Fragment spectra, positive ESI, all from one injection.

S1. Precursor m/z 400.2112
{"ms2": [[83.0500, 30], [88.0782, 37], [88.1124, 979], [105.0721, 31], [119.0847, 192, "C9H11+"], [131.0840, 28], [133.0641, 688, "C9H9O+"], [157.0992, 127], [159.1160, 311, "C12H15+"], [169.0989, 96], [187.1106, 719, "C13H15O+"], [233.1167, 999, "C14H17O3+"], [249.1120, 54, "C14H17O4+"], [264.2681, 37], [337.1791, 136, "C22H25O3+ loss of CH5NO2"], [382.3021, 70], [383.1844, 259, "C23H27O5+ loss of NH3"], [400.2123, 426, "C23H30NO5+ precursor"]]}
Ion formula C23H30NO5+; adduct and structure open. (p = 0.99). RT = 64 s

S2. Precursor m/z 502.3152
{"ms2": [[59.0623, 8], [88.0767, 11], [88.1124, 142, "C5H14N+"], [111.0445, 9, "C6H7O2+"], [119.0848, 110, "C9H11+"], [133.0627, 12], [133.0990, 7], [135.0790, 17, "C9H11O+"], [161.1323, 34, "C12H17+"], [261.1104, 69, "C15H17O4+"], [263.1271, 64, "C15H19O4+"], [305.1727, 13, "C18H25O4+"], [397.2015, 7], [415.2197, 9], [439.2467, 74, "C27H35O5+ loss of C2H9NO"], [457.2599, 69, "C27H37O6+ loss of C2H7N"], [484.3074, 12, "C29H42NO5+ loss of H2O"], [502.3155, 999, "C29H44NO6+ precursor"]]}
Level 4: C29H44NO6+. RT = 64 s

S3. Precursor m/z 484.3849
{"ms2": [[85.1013, 14], [88.1120, 250], [89.0602, 28, "C4H9O2+"], [133.0856, 62, "C6H13O3+"], [177.1122, 39, "C8H17O4+"], [185.1880, 21], [229.2137, 12], [256.2725, 17], [273.2480, 36], [283.1695, 29], [327.2003, 91, "C14H31O8+"], [397.2156, 30], [449.3694, 12], [467.2383, 37], [467.3577, 384, "C24H51O8+ loss of NH3"], [467.3951, 12], [482.7811, 13], [484.3833, 999, "C24H54NO8+ precursor"]]}
Ion formula C24H54NO8+; adduct and structure open. Class: Organooxygen compounds. (p = 0.97). RT = 72 s

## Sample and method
Organism: Mus musculus
Study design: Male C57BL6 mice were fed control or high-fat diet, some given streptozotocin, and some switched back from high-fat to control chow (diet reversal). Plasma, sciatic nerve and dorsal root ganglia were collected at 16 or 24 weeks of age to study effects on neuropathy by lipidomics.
Sample: strain: C57BL/6; treatment: high-fat diet; material: sciatic nerve; time: 24 weeks of age
Study: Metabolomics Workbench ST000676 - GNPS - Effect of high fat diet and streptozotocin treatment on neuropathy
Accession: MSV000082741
